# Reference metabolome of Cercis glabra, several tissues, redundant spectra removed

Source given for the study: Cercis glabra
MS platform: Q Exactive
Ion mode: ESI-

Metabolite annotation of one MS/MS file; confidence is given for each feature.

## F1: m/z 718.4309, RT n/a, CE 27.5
(279.2333, 100) <C18H31O2->;(718.4307, 34) <C36H65NO11P- precursor>;(209.1189, 28) <C12H17O3->;(61.9884, 16);(78.9593, 12) <O3P->;(140.0119, 9) <C2H7NO4P->;(686.4025, 8) <C35H61NO10P- loss of CH4O>;(59.0140, 8) <C2H3O2->
What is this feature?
Composition C36H65NO11P-; not identified further. Likely class: Glycerophospholipids.

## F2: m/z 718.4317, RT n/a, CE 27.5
(209.1188, 100) <C12H17O3->;(279.2328, 47) <C18H31O2->;(718.4275, 42) <C36H65NO11P- precursor>;(61.9884, 34);(83.0506, 15) <C5H7O->;(78.9594, 15) <O3P->;(686.4048, 12) <C35H61NO10P- loss of CH4O>;(163.1126, 7) <C11H15O->;(59.0139, 7) <C2H3O2->;(140.0124, 6) <C2H7NO4P->;(165.1288, 5) <C11H17O->;(227.1297, 5) <C12H19O4->
What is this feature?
Composition C36H65NO11P-; not identified further. Likely class: Glycerophospholipids.

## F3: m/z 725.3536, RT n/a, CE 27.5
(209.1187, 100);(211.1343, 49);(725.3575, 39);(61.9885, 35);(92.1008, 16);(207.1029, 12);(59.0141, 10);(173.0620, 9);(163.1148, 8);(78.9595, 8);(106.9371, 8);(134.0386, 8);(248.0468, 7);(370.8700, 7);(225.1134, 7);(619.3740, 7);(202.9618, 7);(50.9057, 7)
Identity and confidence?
No confident match or formula.

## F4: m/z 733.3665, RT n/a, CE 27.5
(273.1711, 100) <C14H25O5->;(223.0980, 35) <C12H15O4->;(171.1029, 31) <C9H15O3->;(205.0871, 17) <C12H13O3->;(207.1028, 17) <C12H15O3->;(71.0138, 16) <C3H3O2->;(209.1188, 14) <C12H17O3->;(179.1078, 13) <C11H15O2->;(111.0453, 12) <C6H7O2->;(733.3667, 12) <C35H57O16- precursor>;(61.9883, 11);(59.0139, 11) <C2H3O2->;(125.0974, 11) <C8H13O->;(253.0932, 10) <C9H17O8->;(715.3535, 9) <C35H55O15- loss of H2O>;(161.0978, 8) <C11H13O->;(197.1185, 6) <C11H17O3->;(97.0295, 6) <C5H5O2->
Annotation?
The ion is best explained as C35H57O16-.

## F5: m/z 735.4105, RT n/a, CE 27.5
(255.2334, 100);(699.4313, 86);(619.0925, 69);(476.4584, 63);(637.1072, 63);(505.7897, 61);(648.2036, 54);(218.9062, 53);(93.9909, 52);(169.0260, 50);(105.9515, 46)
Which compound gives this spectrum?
No confident match or formula.

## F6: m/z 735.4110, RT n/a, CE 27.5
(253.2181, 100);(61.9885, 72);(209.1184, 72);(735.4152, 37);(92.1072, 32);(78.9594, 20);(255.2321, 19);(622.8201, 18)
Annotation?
Unknown.

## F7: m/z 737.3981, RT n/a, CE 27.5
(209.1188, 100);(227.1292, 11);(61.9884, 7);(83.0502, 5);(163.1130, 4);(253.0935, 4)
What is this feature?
Unknown.

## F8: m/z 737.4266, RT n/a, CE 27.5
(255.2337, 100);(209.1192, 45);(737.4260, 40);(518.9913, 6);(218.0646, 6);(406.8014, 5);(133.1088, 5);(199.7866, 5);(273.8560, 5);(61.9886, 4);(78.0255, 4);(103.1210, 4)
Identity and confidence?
No annotation.

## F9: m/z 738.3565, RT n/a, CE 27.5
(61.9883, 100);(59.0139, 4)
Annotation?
Unknown.

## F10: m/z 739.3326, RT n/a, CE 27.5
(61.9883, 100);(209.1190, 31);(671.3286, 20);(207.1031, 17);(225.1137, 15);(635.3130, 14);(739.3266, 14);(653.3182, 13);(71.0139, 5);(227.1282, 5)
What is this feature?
Unknown.

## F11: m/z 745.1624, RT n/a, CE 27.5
(163.0403, 100) <C9H7O3->;(119.0502, 72) <C8H7O->;(149.0093, 36) <C4H5O6->;(295.0462, 23) <C13H11O8->;(87.0087, 12) <C3H3O3->;(112.9881, 6) <C4HO4->;(59.0138, 6) <C2H3O2->;(103.0036, 4) <C3H3O4->
Identity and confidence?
Formula only (level 4): C34H34O19, [M-H]-.

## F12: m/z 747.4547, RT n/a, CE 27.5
(255.2332, 100) <C16H31O2->;(715.4288, 60) <C37H63O13- loss of CH4O>;(747.4547, 52) <C38H67O14- precursor>;(209.1187, 38) <C12H17O3->;(85.0296, 21) <C4H5O2->;(75.0088, 19) <C2H3O3->;(113.0246, 18) <C5H5O3->;(71.0139, 16) <C3H3O2->;(59.0140, 12) <C2H3O2->;(99.0088, 11) <C4H3O3->;(87.0088, 8) <C3H3O3->;(95.0138, 6) <C5H3O2->;(72.9931, 6) <C2HO3->;(89.0245, 5) <C3H5O3->
What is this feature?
Ion C38H67O14-, likely [M-H]- of C38H68O14; structure open.

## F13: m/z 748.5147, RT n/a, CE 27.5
(712.5386, 100) <C40H74NO9- loss of HCl>;(59.0138, 27) <C2H3O2->;(748.5142, 26) <C40H75ClNO9- precursor>;(532.4755, 19) <C34H62NO3->;(89.0245, 18) <C3H5O3->;(71.0140, 9) <C3H3O2->;(101.0245, 7) <C4H5O3->;(119.0345, 6) <C4H7O4->;(225.2236, 5);(669.1832, 5)
What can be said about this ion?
Ion C40H75ClNO9-, likely [M+Cl]- of C40H75NO9; structure open.

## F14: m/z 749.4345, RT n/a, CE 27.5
(255.2335, 100) <C16H31O2->;(713.4139, 27) <C47H54FN2O3- loss of 2 H2O>;(659.4016, 23);(85.0298, 21) <C4H5O2->;(75.0088, 21) <C2H3O3->;(71.0139, 20) <C3H3O2->;(113.0246, 20) <C5H5O3->;(687.3951, 18) <C45H52FN2O3- loss of C2H6O2>;(171.1031, 17) <C9H15O3->;(59.0139, 16) <C2H3O2->;(99.0088, 16) <C4H3O3->;(731.4268, 15) <C47H56FN2O4- loss of H2O>;(207.1030, 7) <C12H15O3->;(505.3052, 7) <C35H38FN2->;(95.0141, 6)
What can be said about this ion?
Formula only (level 4): C47H59FN2O5, [M-H]-.

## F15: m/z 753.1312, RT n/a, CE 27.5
(135.0453, 100) <C8H7O2->;(179.0352, 92) <C9H7O4->;(149.0093, 87) <C4H5O6->;(87.0088, 16) <C3H3O3->;(311.0414, 14) <C13H11O9->;(59.0138, 6) <C2H3O2->;(72.9931, 5) <C2HO3->;(134.0377, 5)
Which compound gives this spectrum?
Ion C35H29O19-; neutral C35H30O19, RDBE 21; structure open.

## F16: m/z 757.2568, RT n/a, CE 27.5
(223.0462, 100) <C7H11O8->;(85.0295, 68) <C4H5O2->;(205.0355, 36) <C7H9O7->;(111.0088, 30) <C5H3O3->;(129.0193, 23) <C5H5O4->;(57.0345, 14) <C3H5O->;(369.0830, 9) <C16H17O10->;(101.0244, 7) <C4H5O3->;(83.0138, 7) <C4H3O2->;(71.0138, 7) <C3H3O2->;(59.0138, 7) <C2H3O2->;(147.0301, 6) <C5H7O5->;(119.0504, 4) <C8H7O->
What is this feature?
Composition C34H45O19-; not identified further.

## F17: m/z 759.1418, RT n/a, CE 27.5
(135.0453, 100) <C8H7O2->;(179.0351, 95) <C9H7O4->;(149.0093, 69) <C4H5O6->;(87.0088, 13) <C3H3O3->;(311.0412, 8) <C13H11O9->;(134.0374, 7);(72.9931, 5) <C2HO3->;(59.0137, 4) <C2H3O2->
What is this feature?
Best ion formula, uncertain: C34H31O20-.
Possible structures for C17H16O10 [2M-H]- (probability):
  CC=CC(=O)OC(C(=O)O)C(OC(=O)C=Cc1ccc(O)c(O)c1)C(=O)O (in silico), p=0.10
  not listed, p=0.90

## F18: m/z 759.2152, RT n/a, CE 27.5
(145.0297, 100) <C9H5O2->;(117.0347, 40) <C8H5O->;(119.0503, 18) <C8H7O->;(163.0401, 15) <C9H7O3->;(759.2148, 7) <C36H39O18- precursor>;(717.2062, 6) <C34H37O17- loss of C2H2O>
What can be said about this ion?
Ion C36H39O18-, likely [M-H]- of C36H40O18; structure open.
Possible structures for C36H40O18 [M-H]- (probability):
  CC(=O)OCC1OC(OC2(COC(C)=O)OC(COC(=O)C=Cc3ccc(O)cc3)C(O)C2OC(=O)C=Cc2ccc(O)cc2)C(OC(C)=O)C(O)C1O, p=0.20
  CC(=O)OCC1OC(OC2(CO)OC(COC(=O)C=Cc3ccc(O)cc3)C(O)C2OC(=O)C=Cc2ccc(O)cc2)C(OC(C)=O)C(O)C1OC(C)=O (in silico), p=0.12
  CC(=O)OCC1OC(OC2(CO)OC(COC(=O)C=Cc3ccc(O)cc3)C(O)C2OC(=O)C=Cc2ccc(O)cc2)C(O)C(OC(C)=O)C1OC(C)=O (in silico), p=0.04
  not listed, p=0.64

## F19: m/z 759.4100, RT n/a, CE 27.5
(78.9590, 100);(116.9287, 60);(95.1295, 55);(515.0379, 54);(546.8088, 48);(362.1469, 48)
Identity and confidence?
Unassigned.

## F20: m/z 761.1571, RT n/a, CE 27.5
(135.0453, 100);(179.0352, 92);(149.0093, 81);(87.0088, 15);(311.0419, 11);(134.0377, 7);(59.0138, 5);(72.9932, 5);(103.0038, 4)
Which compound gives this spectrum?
Not annotated.

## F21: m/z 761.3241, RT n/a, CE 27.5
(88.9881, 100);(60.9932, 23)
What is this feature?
Unassigned.

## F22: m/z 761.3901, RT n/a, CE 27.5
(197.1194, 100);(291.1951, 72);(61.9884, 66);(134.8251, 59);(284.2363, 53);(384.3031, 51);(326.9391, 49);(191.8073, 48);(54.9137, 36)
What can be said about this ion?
No annotation.

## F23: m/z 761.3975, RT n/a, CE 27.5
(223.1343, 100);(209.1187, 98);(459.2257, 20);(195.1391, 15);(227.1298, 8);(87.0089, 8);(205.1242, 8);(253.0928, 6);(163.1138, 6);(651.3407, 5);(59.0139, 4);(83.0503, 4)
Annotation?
Not annotated.

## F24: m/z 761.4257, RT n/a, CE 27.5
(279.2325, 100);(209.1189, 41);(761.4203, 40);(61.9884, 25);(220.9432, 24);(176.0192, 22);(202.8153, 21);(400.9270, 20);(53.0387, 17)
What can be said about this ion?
No confident match or formula.

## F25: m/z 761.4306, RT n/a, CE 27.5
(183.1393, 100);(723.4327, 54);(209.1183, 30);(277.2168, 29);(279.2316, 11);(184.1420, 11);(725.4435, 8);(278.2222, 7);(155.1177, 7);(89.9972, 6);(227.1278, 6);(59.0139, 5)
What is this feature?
Unknown.

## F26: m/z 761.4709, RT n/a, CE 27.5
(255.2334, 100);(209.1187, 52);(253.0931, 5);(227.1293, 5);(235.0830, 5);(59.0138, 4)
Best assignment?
No confident match or formula.

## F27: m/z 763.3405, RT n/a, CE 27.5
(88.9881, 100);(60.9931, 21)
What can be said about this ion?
No annotation.

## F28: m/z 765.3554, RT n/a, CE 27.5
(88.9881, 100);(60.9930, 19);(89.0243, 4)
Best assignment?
Unknown.

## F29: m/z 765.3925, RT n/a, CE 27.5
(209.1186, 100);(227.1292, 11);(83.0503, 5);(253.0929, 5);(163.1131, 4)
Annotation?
Not annotated.
